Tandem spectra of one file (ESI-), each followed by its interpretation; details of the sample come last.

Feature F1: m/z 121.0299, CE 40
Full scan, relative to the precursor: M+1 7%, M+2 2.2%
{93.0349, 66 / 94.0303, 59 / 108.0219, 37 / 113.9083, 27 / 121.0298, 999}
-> Ion C7H5O2-, likely [M-H]- of C7H6O2; structure open. Estimated probability 0.98. Elutes at 41 s.
Candidates for C7H6O2 [M-H]-, with the chance of each: 2-Hydroxybenzaldehyde, O=Cc1ccccc1O: 0.41; something else: 0.59
Assigned peaks: m/z 93.0349 C6H5O- (CO lost); m/z 108.0219 C6H4O2-•; m/z 121.0298 C7H5O2- precursor

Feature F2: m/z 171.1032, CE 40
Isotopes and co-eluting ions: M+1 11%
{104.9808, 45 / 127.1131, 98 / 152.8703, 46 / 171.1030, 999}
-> Ion formula C9H15O3-; adduct and structure open. Estimated probability 0.98. Elutes at 54 s.
Assigned peaks: m/z 127.1131 C8H15O- (CO2 lost); m/z 171.1030 C9H15O3- precursor

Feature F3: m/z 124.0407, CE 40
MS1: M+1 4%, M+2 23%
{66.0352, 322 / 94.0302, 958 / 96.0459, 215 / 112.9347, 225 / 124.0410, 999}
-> Ion C6H6NO2-, likely [M-H]- of C6H7NO2; structure open. Likely class: Organooxygen compounds. Estimated probability 0.99. Elutes at 58 s.
Candidates for C6H7NO2 [M-H]-, with the chance of each: 5-(hydroxymethyl)-1H-pyrrole-2-carbaldehyde, O=Cc1ccc(CO)[nH]1: 0.24; 4-(hydroxymethyl)-1H-pyrrole-2-carbaldehyde, O=Cc1cc(CO)c[nH]1: 0.13; 3-(hydroxymethyl)-1H-pyrrole-2-carbaldehyde, O=Cc1[nH]ccc1CO: 0.09; something else: 0.54
Assigned peaks: m/z 66.0352 C4H4N- (C2H2O2 lost); m/z 94.0302 C5H4NO- (CH2O lost); m/z 96.0459 C5H6NO- (CO lost); m/z 124.0410 C6H6NO2- precursor

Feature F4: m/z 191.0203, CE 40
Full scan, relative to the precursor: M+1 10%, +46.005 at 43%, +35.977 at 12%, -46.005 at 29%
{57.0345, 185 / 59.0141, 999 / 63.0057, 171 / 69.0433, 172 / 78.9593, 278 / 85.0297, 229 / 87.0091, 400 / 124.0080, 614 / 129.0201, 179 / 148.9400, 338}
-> Ion formula C6H7O7-; adduct and structure open. Estimated probability 1.00. Elutes at 77 s.
Assigned peaks: m/z 57.0345 C3H5O-; m/z 59.0141 C2H3O2-; m/z 85.0297 C4H5O2-; m/z 87.0091 C3H3O3-; m/z 129.0201 C5H5O4- (CH2O3 lost)

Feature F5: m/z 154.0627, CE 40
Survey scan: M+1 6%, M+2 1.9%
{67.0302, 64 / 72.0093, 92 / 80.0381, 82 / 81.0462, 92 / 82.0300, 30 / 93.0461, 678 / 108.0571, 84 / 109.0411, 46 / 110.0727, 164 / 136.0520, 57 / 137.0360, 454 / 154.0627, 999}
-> Neutral formula C6H9N3O2 ([M-H]-); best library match histidine, SMILES c1(CC(N)C(=O)O)c[nH]cn1. (Organic acids and derivatives > Carboxylic acids and derivatives). Elutes at 91 s.
Assigned peaks: m/z 67.0302 C3H3N2- (C3H5NO2 lost); m/z 72.0093 C2H2NO2- (C4H6N2 lost); m/z 80.0381 C4H4N2-•; m/z 81.0462 C4H5N2- from *Cc1c[nH]cn1; m/z 93.0461 C5H5N2- (CH3NO2 lost); m/z 108.0571 C5H6N3- (CH2O2 lost); m/z 109.0411 C5H5N2O- (CH3NO lost); m/z 110.0727 C5H8N3- (CO2 lost); m/z 136.0520 C6H6N3O- (H2O lost); m/z 137.0360 C6H5N2O2- (NH3 lost); m/z 154.0627 C6H8N3O2- precursor

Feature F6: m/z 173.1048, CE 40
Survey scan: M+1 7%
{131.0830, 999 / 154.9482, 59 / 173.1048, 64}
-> Ion formula C6H13N4O2-; adduct and structure open. Likely class: Carboxylic acids and derivatives. Estimated probability 1.00. Elutes at 98 s.
Assigned peaks: m/z 131.0830 C5H11N2O2- (CH2N2 lost); m/z 173.1048 C6H13N4O2- precursor

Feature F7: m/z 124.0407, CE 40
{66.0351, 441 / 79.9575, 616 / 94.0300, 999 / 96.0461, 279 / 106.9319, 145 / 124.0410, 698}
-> Ion C6H6NO2-, likely [M-H]- of C6H7NO2; structure open. Likely class: Organooxygen compounds. Estimated probability 0.99. Elutes at 100 s.
Candidates for C6H7NO2 [M-H]-, with the chance of each: 5-(hydroxymethyl)-1H-pyrrole-2-carbaldehyde, O=Cc1ccc(CO)[nH]1: 0.26; 4-(hydroxymethyl)-1H-pyrrole-2-carbaldehyde, O=Cc1cc(CO)c[nH]1: 0.21; 3-(hydroxymethyl)-1H-pyrrole-2-carbaldehyde, O=Cc1[nH]ccc1CO: 0.05; something else: 0.48
Assigned peaks: m/z 66.0351 C4H4N- (C2H2O2 lost); m/z 94.0300 C5H4NO- (CH2O lost); m/z 96.0461 C5H6NO- (CO lost); m/z 124.0410 C6H6NO2- precursor

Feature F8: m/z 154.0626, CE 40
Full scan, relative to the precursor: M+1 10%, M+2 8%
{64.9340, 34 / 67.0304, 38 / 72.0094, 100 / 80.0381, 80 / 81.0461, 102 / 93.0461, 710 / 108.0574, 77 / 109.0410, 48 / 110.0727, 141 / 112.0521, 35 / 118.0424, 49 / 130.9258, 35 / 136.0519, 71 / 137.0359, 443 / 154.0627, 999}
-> Neutral formula C6H9N3O2 ([M-H]-); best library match histidine, SMILES NC(Cc1c[nH]cn1)C(=O)O. Belongs to Carboxylic acids and derivatives. Elutes at 102 s.
Assigned peaks: m/z 67.0304 C3H3N2- (C3H5NO2 lost); m/z 72.0094 C2H2NO2- (C4H6N2 lost); m/z 80.0381 C4H4N2-•; m/z 81.0461 C4H5N2- from *Cc1c[nH]cn1; m/z 93.0461 C5H5N2- (CH3NO2 lost); m/z 108.0574 C5H6N3- (CH2O2 lost); m/z 109.0410 C5H5N2O- (CH3NO lost); m/z 110.0727 C5H8N3- (CO2 lost); m/z 118.0424 C6H4N3- (2 H2O lost); m/z 136.0519 C6H6N3O- (H2O lost); m/z 137.0359 C6H5N2O2- (NH3 lost); m/z 154.0627 C6H8N3O2- precursor

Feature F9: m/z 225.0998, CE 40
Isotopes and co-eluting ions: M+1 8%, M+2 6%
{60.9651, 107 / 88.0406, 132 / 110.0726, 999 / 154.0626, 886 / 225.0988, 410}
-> Ion C9H13N4O3-, likely [M-H]- of C9H14N4O3; structure open. Estimated probability 0.98. Elutes at 107 s.
Candidates for C9H14N4O3 [M-H]-, with the chance of each: Carnosine, NCCC(=O)NC(Cc1cnc[nH]1)C(=O)O: 0.14; Alanylhistidine, CC(N)C(=O)NC(Cc1cnc[nH]1)C(=O)O: 0.04; something else: 0.82
Assigned peaks: m/z 88.0406 C3H6NO2-; m/z 110.0726 C5H8N3-; m/z 154.0626 C6H8N3O2- (C3H5NO lost); m/z 225.0988 C9H13N4O3- precursor

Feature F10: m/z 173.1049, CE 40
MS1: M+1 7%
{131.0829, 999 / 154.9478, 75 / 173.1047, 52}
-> Ion formula C6H13N4O2-; adduct and structure open. Likely class: Carboxylic acids and derivatives. Estimated probability 1.00. Elutes at 109 s.
Assigned peaks: m/z 131.0829 C5H11N2O2- (CH2N2 lost); m/z 173.1047 C6H13N4O2- precursor

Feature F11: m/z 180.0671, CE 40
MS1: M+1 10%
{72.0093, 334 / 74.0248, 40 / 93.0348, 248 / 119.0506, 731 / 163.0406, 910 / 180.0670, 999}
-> [M-H]-, C9H11NO3, NC(Cc1ccc(O)cc1)C(=O)O, Tyrosine [level 2]. Belongs to Organic acids and derivatives > Carboxylic acids and derivatives. Elutes at 109 s.
Assigned peaks: m/z 72.0093 C2H2NO2-; m/z 74.0248 C2H4NO2- glycinate; m/z 93.0348 C6H5O- from *c1ccc(O)cc1; m/z 119.0506 C8H7O- (CH3NO2 lost); m/z 163.0406 C9H7O3- (NH3 lost); m/z 180.0670 C9H10NO3- precursor

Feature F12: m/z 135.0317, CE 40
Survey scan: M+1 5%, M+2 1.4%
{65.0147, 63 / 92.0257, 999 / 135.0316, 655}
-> Ion formula C5H3N4O-; adduct and structure open. Likely class: Imidazopyrimidines. Estimated probability 1.00. Elutes at 110 s.
Assigned peaks: m/z 65.0147 C3HN2- (C2H2N2O lost); m/z 92.0257 C4H2N3- (HNCO lost); m/z 135.0316 C5H3N4O- precursor

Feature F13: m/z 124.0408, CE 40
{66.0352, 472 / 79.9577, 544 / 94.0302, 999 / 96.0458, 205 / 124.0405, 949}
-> Ion C6H6NO2-, likely [M-H]- of C6H7NO2; structure open. Likely class: Organooxygen compounds. Estimated probability 0.99. Elutes at 111 s.
Candidates for C6H7NO2 [M-H]-, with the chance of each: 5-(hydroxymethyl)-1H-pyrrole-2-carbaldehyde, O=Cc1ccc(CO)[nH]1: 0.26; 4-(hydroxymethyl)-1H-pyrrole-2-carbaldehyde, O=Cc1cc(CO)c[nH]1: 0.21; 3-(hydroxymethyl)-1H-pyrrole-2-carbaldehyde, O=Cc1[nH]ccc1CO: 0.05; something else: 0.48
Assigned peaks: m/z 66.0352 C4H4N- (C2H2O2 lost); m/z 94.0302 C5H4NO- (CH2O lost); m/z 96.0458 C5H6NO- (CO lost); m/z 124.0405 C6H6NO2- precursor

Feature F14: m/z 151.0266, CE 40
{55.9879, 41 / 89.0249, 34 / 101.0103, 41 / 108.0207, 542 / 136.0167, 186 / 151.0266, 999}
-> Ion C5H3N4O2-, likely [M-H]- of C5H4N4O2; structure open. Estimated probability 0.98. Elutes at 111 s.
Candidates for C5H4N4O2 [M-H]-, with the chance of each: Oxypurinol, O=c1nc2[nH][nH]cc-2c(=O)[nH]1: 0.47; something else: 0.53
Assigned peaks: m/z 108.0207 C4H2N3O- (HNCO lost); m/z 151.0266 C5H3N4O2- precursor

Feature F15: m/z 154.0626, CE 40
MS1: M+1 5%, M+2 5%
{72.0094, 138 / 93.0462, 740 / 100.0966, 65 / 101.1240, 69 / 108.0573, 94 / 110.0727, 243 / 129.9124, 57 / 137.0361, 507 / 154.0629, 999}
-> Ion formula C6H8N3O2-; adduct and structure open. Likely class: Carboxylic acids and derivatives. Estimated probability 1.00. Elutes at 112 s.
Assigned peaks: m/z 72.0094 C2H2NO2- (C4H6N2 lost); m/z 93.0462 C5H5N2- (CH3NO2 lost); m/z 108.0573 C5H6N3- (CH2O2 lost); m/z 110.0727 C5H8N3- (CO2 lost); m/z 137.0361 C6H5N2O2- (NH3 lost); m/z 154.0629 C6H8N3O2- precursor

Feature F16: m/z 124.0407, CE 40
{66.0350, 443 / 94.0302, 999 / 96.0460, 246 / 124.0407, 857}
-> Ion C6H6NO2-, likely [M-H]- of C6H7NO2; structure open. Likely class: Organooxygen compounds. Estimated probability 1.00. Elutes at 121 s.
Candidates for C6H7NO2 [M-H]-, with the chance of each: 5-(hydroxymethyl)-1H-pyrrole-2-carbaldehyde, O=Cc1ccc(CO)[nH]1: 0.24; 4-(hydroxymethyl)-1H-pyrrole-2-carbaldehyde, O=Cc1cc(CO)c[nH]1: 0.13; 3-(hydroxymethyl)-1H-pyrrole-2-carbaldehyde, O=Cc1[nH]ccc1CO: 0.09; something else: 0.54
Assigned peaks: m/z 66.0350 C4H4N- (C2H2O2 lost); m/z 94.0302 C5H4NO- (CH2O lost); m/z 96.0460 C5H6NO- (CO lost); m/z 124.0407 C6H6NO2- precursor

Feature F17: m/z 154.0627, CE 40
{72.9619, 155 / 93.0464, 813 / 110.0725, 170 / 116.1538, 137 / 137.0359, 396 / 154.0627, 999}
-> Ion formula C6H8N3O2-; adduct and structure open. Likely class: Carboxylic acids and derivatives. Estimated probability 1.00. Elutes at 123 s.
Assigned peaks: m/z 93.0464 C5H5N2- (CH3NO2 lost); m/z 110.0725 C5H8N3- (CO2 lost); m/z 137.0359 C6H5N2O2- (NH3 lost); m/z 154.0627 C6H8N3O2- precursor

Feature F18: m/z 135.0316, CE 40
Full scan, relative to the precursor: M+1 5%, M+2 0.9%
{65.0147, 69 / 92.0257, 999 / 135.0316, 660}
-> Ion C5H3N4O-, likely [M-H]- of C5H4N4O; structure open. Likely class: Imidazopyrimidines. Estimated probability 1.00. Elutes at 130 s.
Candidates for C5H4N4O [M-H]-, with the chance of each: Hypoxanthine, Oc1ncnc2nc[nH]c12: 0.26; Allopurinol, Oc1ncnc2n[nH]cc12: 0.16; 2-Hydroxypurine, O=c1ncc2[nH]cnc2[nH]1: 0.05; something else: 0.53
Assigned peaks: m/z 65.0147 C3HN2- (C2H2N2O lost); m/z 92.0257 C4H2N3- (HNCO lost); m/z 135.0316 C5H3N4O- precursor

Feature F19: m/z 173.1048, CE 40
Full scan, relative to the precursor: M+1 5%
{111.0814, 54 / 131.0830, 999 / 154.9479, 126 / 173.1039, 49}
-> Arginine, NC(N)=NCCCC(N)C(=O)O; C6H14N4O2, [M-H]-. No standard was run. Likely class: Carboxylic acids and derivatives. Estimated probability 0.91. Elutes at 131 s.
Candidates for C6H14N4O2 [M-H]-, with the chance of each: Arginine, NC(N)=NCCCC(N)C(=O)O: 0.91; something else: 0.09
Assigned peaks: m/z 131.0830 C5H11N2O2- (CH2N2 lost); m/z 173.1039 C6H13N4O2- precursor

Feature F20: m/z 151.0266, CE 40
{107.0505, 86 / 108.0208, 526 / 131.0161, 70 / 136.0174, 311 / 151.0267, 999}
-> Ion C5H3N4O2-, likely [M-H]- of C5H4N4O2; structure open. Estimated probability 0.98. Elutes at 142 s.
Candidates for C5H4N4O2 [M-H]-, with the chance of each: Oxypurinol, O=c1nc2[nH][nH]cc-2c(=O)[nH]1: 0.48; something else: 0.52
Assigned peaks: m/z 108.0208 C4H2N3O- (HNCO lost); m/z 151.0267 C5H3N4O2- precursor

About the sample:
Organism: Mus musculus
MS platform: Thermo Q Exactive HF hybrid Orbitrap
Run details: genotype: FMR1 knockout; material: anterior cingulate cortex; chromatography: Reversed phase; Thermo Hypersil GOLD aQ (100 x 2.1mm,1.9um); sample source: Anterior Cingulate Cortex; treatment: KO
Data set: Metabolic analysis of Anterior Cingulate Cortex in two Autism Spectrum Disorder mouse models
